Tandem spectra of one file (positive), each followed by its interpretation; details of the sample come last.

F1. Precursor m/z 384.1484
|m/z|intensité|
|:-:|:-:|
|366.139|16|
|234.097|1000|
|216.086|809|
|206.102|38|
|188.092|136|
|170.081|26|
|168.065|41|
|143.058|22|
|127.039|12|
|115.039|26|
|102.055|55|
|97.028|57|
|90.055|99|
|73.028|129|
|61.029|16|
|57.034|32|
Ion C14H26NO11+, likely [M+H]+ of C14H25NO11; structure open. Class: Organooxygen compounds. (p = 0.95). It comes off at 41 s.
Peak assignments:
234.097 = C9H16NO6+
216.086 = C9H14NO5+
188.092 = C8H14NO4+
168.065 = C8H10NO3+
102.055 = C4H8NO2+
97.028 = C5H5O2+
90.055 = C3H8NO2+
73.028 = C3H5O2+

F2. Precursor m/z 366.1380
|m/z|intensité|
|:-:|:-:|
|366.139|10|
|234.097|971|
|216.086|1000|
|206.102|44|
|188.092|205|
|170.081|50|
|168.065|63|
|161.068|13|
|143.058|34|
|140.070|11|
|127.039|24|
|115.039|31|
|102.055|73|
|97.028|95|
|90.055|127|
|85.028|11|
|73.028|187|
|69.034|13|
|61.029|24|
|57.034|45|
Ion formula C14H24NO10+; adduct and structure open. (p = 0.91). It comes off at 41 s.
Peak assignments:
366.139 = C14H24NO10+ (precursor)
234.097 = C9H16NO6+
216.086 = C9H14NO5+
206.102 = C8H16NO5+
188.092 = C8H14NO4+
170.081 = C8H12NO3+
168.065 = C8H10NO3+
102.055 = C4H8NO2+
97.028 = C5H5O2+
90.055 = C3H8NO2+
73.028 = C3H5O2+
57.034 = C3H5O+

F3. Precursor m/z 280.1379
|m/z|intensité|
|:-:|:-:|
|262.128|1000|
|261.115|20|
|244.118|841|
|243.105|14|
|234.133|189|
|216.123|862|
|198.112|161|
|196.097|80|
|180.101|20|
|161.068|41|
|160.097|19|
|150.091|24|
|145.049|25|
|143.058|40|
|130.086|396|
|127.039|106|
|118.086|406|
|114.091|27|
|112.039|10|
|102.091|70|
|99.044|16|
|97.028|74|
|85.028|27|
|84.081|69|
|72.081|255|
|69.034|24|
Level 3: related to the [M+H]+ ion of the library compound, CC(C)(C)C(N)C(=O)OCC(=O)C(O)C(O)C(O)CO, with -CH2 (-14.0157 Da). That gives C11H21NO7 ([M+H]+). Reads as one CH2 fewer (demethylated form or lower homolog). The scaffold is a hypothesis. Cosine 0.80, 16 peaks. It comes off at 42 s.
Peak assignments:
262.128 = C11H20NO6+ (H2O lost)
244.118 = C11H18NO5+ (2 H2O lost)
234.133 = C10H20NO5+ (CH2O2 lost)
216.123 = C10H18NO4+ (CH2O2 + H2O lost)
198.112 = C10H16NO3+ (CH6O4 lost)
196.097 = C10H14NO3+ (CH8O4 lost)
150.091 = C9H12NO+
130.086 = C6H12NO2+
118.086 = C5H12NO2+
114.091 = C6H12NO+
102.091 = C5H12NO+
97.028 = C5H5O2+
85.028 = C4H5O2+
84.081 = C5H10N+
72.081 = C4H10N+

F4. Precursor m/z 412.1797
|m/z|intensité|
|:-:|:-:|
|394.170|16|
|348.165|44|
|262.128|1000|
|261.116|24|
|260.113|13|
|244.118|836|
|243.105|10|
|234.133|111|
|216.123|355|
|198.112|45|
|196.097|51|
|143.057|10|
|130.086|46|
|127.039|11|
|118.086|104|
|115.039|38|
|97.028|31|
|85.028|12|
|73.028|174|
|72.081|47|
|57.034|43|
Ion formula C16H30NO11+; adduct and structure open. Class: Carboxylic acids and derivatives. (p = 0.97). It comes off at 42 s.
Peak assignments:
348.165 = C15H26NO8+ (CH2O2 + H2O lost)
262.128 = C11H20NO6+
244.118 = C11H18NO5+
234.133 = C10H20NO5+
216.123 = C10H18NO4+
198.112 = C10H16NO3+
196.097 = C10H14NO3+
130.086 = C6H12NO2+
118.086 = C5H12NO2+
73.028 = C3H5O2+
72.081 = C4H10N+
57.034 = C3H5O+

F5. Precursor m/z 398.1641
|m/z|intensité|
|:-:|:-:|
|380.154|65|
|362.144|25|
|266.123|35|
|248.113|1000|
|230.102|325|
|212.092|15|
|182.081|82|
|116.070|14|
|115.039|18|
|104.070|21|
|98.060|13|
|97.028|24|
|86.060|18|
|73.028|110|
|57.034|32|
Ion C15H28NO11+, likely [M+H]+ of C15H27NO11; structure open. Class: Organooxygen compounds. (p = 0.94). It comes off at 42 s.
Peak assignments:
380.154 = C15H26NO10+ (H2O lost)
248.113 = C10H18NO6+
230.102 = C10H16NO5+
182.081 = C9H12NO3+
73.028 = C3H5O2+

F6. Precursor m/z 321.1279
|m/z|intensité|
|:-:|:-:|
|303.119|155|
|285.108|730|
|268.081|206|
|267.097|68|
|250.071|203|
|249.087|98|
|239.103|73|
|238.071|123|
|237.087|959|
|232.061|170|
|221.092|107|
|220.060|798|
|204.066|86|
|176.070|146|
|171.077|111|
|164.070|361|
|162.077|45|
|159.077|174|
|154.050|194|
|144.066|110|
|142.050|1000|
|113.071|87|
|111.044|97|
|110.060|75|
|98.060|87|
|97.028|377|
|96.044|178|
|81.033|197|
Ion C12H21N2O8+, likely [M+H]+ of C12H20N2O8; structure open. Class: Carboxylic acids and derivatives. (p = 0.97). It comes off at 42 s.
Ranked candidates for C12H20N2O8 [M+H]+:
C=C(CC(NCC(=O)C(O)C(O)C(O)CO)C(=O)O)C(N)=O (in silico) (14%)
not listed (86%)
Peak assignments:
303.119 = C12H19N2O7+ (H2O lost)
285.108 = C12H17N2O6+ (2 H2O lost)
268.081 = C12H14NO6+ (2 H2O + NH3 lost)
267.097 = C12H15N2O5+ (3 H2O lost)
250.071 = C12H12NO5+ (H9NO3 lost)
249.087 = C12H13N2O4+ (H8O4 lost)
239.103 = C11H15N2O4+ (CH6O4 lost)
238.071 = C11H12NO5+ (CH9NO3 lost)
237.087 = C11H13N2O4+ (CH8O4 lost)
232.061 = C12H10NO4+ (H11NO4 lost)
221.092 = C11H13N2O3+
220.060 = C11H10NO4+
204.066 = C11H10NO3+
176.070 = C10H10NO2+
171.077 = C7H11N2O3+
164.070 = C9H10NO2+
162.077 = C6H12NO4+
159.077 = C6H11N2O3+
154.050 = C7H8NO3+
144.066 = C6H10NO3+
142.050 = C6H8NO3+
113.071 = C5H9N2O+
111.044 = C6H7O2+
110.060 = C6H8NO+
98.060 = C5H8NO+
97.028 = C5H5O2+
96.044 = C5H6NO+
81.033 = C5H5O+

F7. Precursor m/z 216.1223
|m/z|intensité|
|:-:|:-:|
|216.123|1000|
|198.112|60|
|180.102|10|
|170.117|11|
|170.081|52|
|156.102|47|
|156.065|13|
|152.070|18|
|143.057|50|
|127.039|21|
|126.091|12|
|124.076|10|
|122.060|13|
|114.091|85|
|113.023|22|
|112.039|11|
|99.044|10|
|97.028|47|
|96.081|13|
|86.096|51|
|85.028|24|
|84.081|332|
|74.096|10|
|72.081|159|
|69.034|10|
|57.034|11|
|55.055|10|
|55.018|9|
Ion formula C10H18NO4+; adduct and structure open. (p = 0.99) May be an in-source fragment of F3. It comes off at 43 s.
Peak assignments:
216.123 = C10H18NO4+ (precursor)
198.112 = C10H16NO3+ (H2O lost)
170.081 = C8H12NO3+ (C2H6O lost)
156.102 = C8H14NO2+ (C2H4O2 lost)
156.065 = C7H10NO3+ (C3H8O lost)
152.070 = C8H10NO2+ (C2H8O2 lost)
127.039 = C6H7O3+ (C4H11NO lost)
122.060 = C7H8NO+ (C3H10O3 lost)
114.091 = C6H12NO+
113.023 = C5H5O3+
97.028 = C5H5O2+
86.096 = C5H12N+
85.028 = C4H5O2+
84.081 = C5H10N+
72.081 = C4H10N+

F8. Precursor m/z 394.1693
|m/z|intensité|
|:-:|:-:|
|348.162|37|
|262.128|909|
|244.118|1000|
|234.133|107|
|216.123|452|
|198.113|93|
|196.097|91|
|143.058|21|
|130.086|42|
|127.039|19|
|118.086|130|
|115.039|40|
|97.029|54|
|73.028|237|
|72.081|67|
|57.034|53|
Ion formula C16H28NO10+; adduct and structure open. (p = 1.00). It comes off at 43 s.
Peak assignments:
262.128 = C11H20NO6+
244.118 = C11H18NO5+
234.133 = C10H20NO5+
216.123 = C10H18NO4+
198.113 = C10H16NO3+
196.097 = C10H14NO3+
130.086 = C6H12NO2+
118.086 = C5H12NO2+
97.029 = C5H5O2+
73.028 = C3H5O2+
72.081 = C4H10N+
57.034 = C3H5O+

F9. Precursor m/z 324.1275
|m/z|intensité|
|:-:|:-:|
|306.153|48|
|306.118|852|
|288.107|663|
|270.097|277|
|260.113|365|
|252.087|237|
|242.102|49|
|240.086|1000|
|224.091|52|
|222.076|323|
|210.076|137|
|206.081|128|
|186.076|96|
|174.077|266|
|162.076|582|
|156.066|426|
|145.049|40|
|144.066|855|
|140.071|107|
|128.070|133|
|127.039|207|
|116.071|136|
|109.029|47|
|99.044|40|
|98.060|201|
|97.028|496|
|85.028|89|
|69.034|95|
Ion formula C12H22NO9+; adduct and structure open. (p = 1.00). It comes off at 43 s.
Peak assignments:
306.118 = C12H20NO8+ (H2O lost)
288.107 = C12H18NO7+ (2 H2O lost)
270.097 = C12H16NO6+ (3 H2O lost)
260.113 = C11H18NO6+ (CH2O2 + H2O lost)
252.087 = C12H14NO5+ (H8O4 lost)
242.102 = C11H16NO5+ (CH6O4 lost)
240.086 = C11H14NO5+ (CH8O4 lost)
224.091 = C11H14NO4+
222.076 = C11H12NO4+
210.076 = C10H12NO4+
206.081 = C11H12NO3+
186.076 = C8H12NO4+
174.077 = C7H12NO4+
162.076 = C6H12NO4+
156.066 = C7H10NO3+
145.049 = C6H9O4+
144.066 = C6H10NO3+
140.071 = C7H10NO2+
128.070 = C6H10NO2+
127.039 = C6H7O3+
116.071 = C5H10NO2+
109.029 = C6H5O2+
99.044 = C5H7O2+
98.060 = C5H8NO+
97.028 = C5H5O2+
85.028 = C4H5O2+
69.034 = C4H5O+

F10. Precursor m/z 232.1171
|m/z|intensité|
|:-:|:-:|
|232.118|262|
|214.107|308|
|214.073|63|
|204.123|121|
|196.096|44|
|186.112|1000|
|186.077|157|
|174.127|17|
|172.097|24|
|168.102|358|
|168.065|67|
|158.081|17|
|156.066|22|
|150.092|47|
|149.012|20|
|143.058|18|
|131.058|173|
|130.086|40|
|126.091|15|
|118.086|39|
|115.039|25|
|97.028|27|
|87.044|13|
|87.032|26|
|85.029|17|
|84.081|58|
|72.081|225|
Ion formula C10H18NO5+; adduct and structure open. Class: Carboxylic acids and derivatives. (p = 1.00). It comes off at 45 s.
Peak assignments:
232.118 = C10H18NO5+ (precursor)
214.107 = C10H16NO4+ (H2O lost)
204.123 = C9H18NO4+ (CO lost)
196.096 = C10H14NO3+ (2 H2O lost)
186.112 = C9H16NO3+ (CH2O2 lost)
186.077 = C8H12NO4+ (C2H6O lost)
168.102 = C9H14NO2+ (CH2O2 + H2O lost)
168.065 = C8H10NO3+ (C2H8O2 lost)
150.092 = C9H12NO+ (CH6O4 lost)
130.086 = C6H12NO2+
84.081 = C5H10N+
72.081 = C4H10N+

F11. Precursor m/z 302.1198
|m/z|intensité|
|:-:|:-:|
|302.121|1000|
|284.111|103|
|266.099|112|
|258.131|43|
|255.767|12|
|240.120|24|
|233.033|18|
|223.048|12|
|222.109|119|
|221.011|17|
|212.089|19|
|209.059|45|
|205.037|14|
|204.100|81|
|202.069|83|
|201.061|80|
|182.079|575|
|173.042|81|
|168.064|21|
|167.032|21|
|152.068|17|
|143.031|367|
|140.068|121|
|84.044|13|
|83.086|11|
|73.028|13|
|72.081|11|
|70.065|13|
Ion C11H21NNaO7+, likely [M+Na]+ of C11H21NO7; structure open. (p = 0.97). It comes off at 46 s.
Ranked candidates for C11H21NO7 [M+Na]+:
CC(C)C(NC(C=O)C(O)C(O)C(O)CO)C(=O)O (13%)
N-(1-deoxy-fructopyranos-1-yl)-valine betaine, CC(C)C(NCC1(O)OCC(O)C(O)C1O)C(=O)O (5%)
not listed (82%)
Peak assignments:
302.121 = C11H21NNaO7+ (precursor)
284.111 = C11H19NNaO6+ (H2O lost)
258.131 = C10H21NNaO5+ (CO2 lost)
240.120 = C10H19NNaO4+ (CH2O3 lost)
222.109 = C10H17NNaO3+ (CH4O4 lost)
202.069 = C6H13NNaO5+
182.079 = C7H13NNaO3+
173.042 = C5H10NaO5+
143.031 = C4H8NaO4+
140.068 = C5H11NNaO2+

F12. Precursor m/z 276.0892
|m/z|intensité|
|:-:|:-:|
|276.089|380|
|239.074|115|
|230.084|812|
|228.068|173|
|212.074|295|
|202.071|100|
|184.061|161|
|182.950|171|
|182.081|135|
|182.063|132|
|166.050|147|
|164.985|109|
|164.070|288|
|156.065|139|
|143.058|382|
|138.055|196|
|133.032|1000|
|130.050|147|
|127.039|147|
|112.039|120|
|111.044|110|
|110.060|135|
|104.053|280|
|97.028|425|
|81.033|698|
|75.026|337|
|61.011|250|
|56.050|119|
Ion formula C11H18NO5S+; adduct and structure open. Class: Carboxylic acids and derivatives. (p = 0.94). It comes off at 46 s.
Peak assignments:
276.089 = C11H18NO5S+ (precursor)
230.084 = C10H16NO3S+ (CH2O2 lost)
228.068 = C10H14NO3S+ (CH4O2 lost)
212.074 = C10H14NO2S+ (CH2O2 + H2O lost)
202.071 = C8H12NO5+ (C3H6S lost)
184.061 = C8H10NO4+ (C3H8OS lost)
182.081 = C9H12NO3+ (C2H6O2S lost)
182.063 = C9H12NOS+ (C2H6O4 lost)
166.050 = C8H8NO3+
164.985 = C4H5O5S+
164.070 = C9H10NO2+
156.065 = C7H10NO3+
138.055 = C7H8NO2+
133.032 = C5H9O2S+
130.050 = C5H8NO3+
127.039 = C6H7O3+
112.039 = C5H6NO2+
111.044 = C6H7O2+
110.060 = C6H8NO+
104.053 = C4H10NS+
97.028 = C5H5O2+
81.033 = C5H5O+
75.026 = C3H7S+
61.011 = C2H5S+
56.050 = C3H6N+

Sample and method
Organism or sample type: Varecia variegata
Mass spectrometer: Q Exactive
Method: LC-MS/MS, Q Exactive, DDA
Material: feces
Extract: 50% methanol
Title: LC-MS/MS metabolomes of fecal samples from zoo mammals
Tags: Feces
